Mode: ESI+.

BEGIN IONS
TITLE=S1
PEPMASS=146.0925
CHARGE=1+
60.0559 226
64.9274 213
67.0034 48
69.0335 146 C4H5O+ (CH7N3O lost)
86.0602 899 C4H8NO+ (CH4N2O lost)
87.0442 999 C4H7O2+ (CH5N3 lost)
104.0705 158 C4H10NO2+ (CH2N2 lost)
111.0551 75 C5H7N2O+ (H2O + NH3 lost)
114.1210 48
123.9643 141
128.0817 128 C5H10N3O+ (H2O lost)
146.0928 887 precursor
END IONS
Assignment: Likely formula C5H11N3O2 ([M+H]+, ion C5H12N3O2+). Likely class: Carboxylic acids and derivatives. (p = 0.99). It comes off at 7.5 min. CE 57.
Candidates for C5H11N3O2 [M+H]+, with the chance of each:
- 4-guanidinobutanoic acid, NC(N)=NCCCC(=O)O 30%
- 4-(hydrazinylmethylideneamino)butanoic acid, NN=CNCCCC(=O)O 15%
- not listed 55%

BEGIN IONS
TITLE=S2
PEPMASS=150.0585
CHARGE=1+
56.0498 999 C3H6N+ (C2H6O2S lost)
61.0109 911 C2H5S+ (C3H7NO2 lost)
74.0236 79 C2H4NO2+ (C3H8S lost)
74.0601 70 C3H8NO+ (C2H4OS lost)
87.0263 104 C4H7S+ (CH5NO2 lost)
102.0552 231 C4H8NO2+ (CH4S lost)
104.0530 692 C4H10NS+ (CH2O2 lost)
133.0320 425 C5H9O2S+ (NH3 lost)
150.0587 81 precursor
END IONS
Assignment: C5H11NO2S, seen as [M+H]+. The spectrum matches Methionine, CSCCC(N)C(=O)O (MSI level 2). It comes off at 7.4 min. CE 57.

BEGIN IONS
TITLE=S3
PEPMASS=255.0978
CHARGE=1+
57.0338 36 C3H5O+ (C8H10N2O4 lost)
78.0340 35 C5H4N+ (C6H11NO5 lost)
80.0497 87 C5H6N+ (C6H9NO5 lost)
96.0447 37 C5H6NO+ (C6H9NO4 lost)
106.0288 49 C6H4NO+ (C5H11NO4 lost)
123.0555 999 C6H7N2O+ (C5H8O4 lost)
133.0500 33
END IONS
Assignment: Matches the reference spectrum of Nicotinamide riboside. Formula C11H15N2O5, ion [M]+, structure NC(=O)c1ccc[n+](C2OC(CO)C(O)C2O)c1. It comes off at 7.4 min. CE 57.

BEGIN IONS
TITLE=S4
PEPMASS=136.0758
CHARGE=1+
65.0386 200 C5H5+ (C3H5NO lost)
74.0788 350
94.0654 791 C6H8N+ (C2H2O lost)
95.0502 155 C6H7O+ (C2H3N lost)
96.0448 289 C5H6NO+ (C3H4 lost)
109.0524 548 C6H7NO+•
110.0602 999 C6H8NO+ (C2H2 lost)
END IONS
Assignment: Composition C8H10NO+; not identified further. (p = 1.00). It comes off at 7.4 min. CE 57.

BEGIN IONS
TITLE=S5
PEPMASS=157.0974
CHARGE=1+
50.0154 54
51.0233 95 C4H3+ (C3H10N2O2 lost)
53.0389 619 C4H5+ (C3H8N2O2 lost)
55.0182 35
70.0653 875 C4H8N+ (C3H5NO2 lost)
77.0387 175 C6H5+ (CH8N2O2 lost)
81.0336 74 C5H5O+ (C2H8N2O lost)
95.0493 999 C6H7O+ (CH6N2O lost)
105.0449 363 C6H5N2+ (CH8O2 lost)
111.0918 275 C6H11N2+ (CH2O2 lost)
115.0867 94 C5H11N2O+ (C2H2O lost)
141.0007 454
157.0974 835 precursor
END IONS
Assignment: Likely formula C7H12N2O2 ([M+H]+, ion C7H13N2O2+). (p = 0.87). It comes off at 7.4 min. CE 57.

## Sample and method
Species named by the depositors: Eggerthella lenta
Acquired on: Thermo Q Exactive HF hybrid Orbitrap
Sample: chromatography: HILIC; ACQUITY UPLC BEH Amide (150 x 2.1mm,1.7um); arg group: R; sample: R_2243_TP4i_1; material: Bacterial culture supernatant; strain: 2243; time point: TP4
Dataset: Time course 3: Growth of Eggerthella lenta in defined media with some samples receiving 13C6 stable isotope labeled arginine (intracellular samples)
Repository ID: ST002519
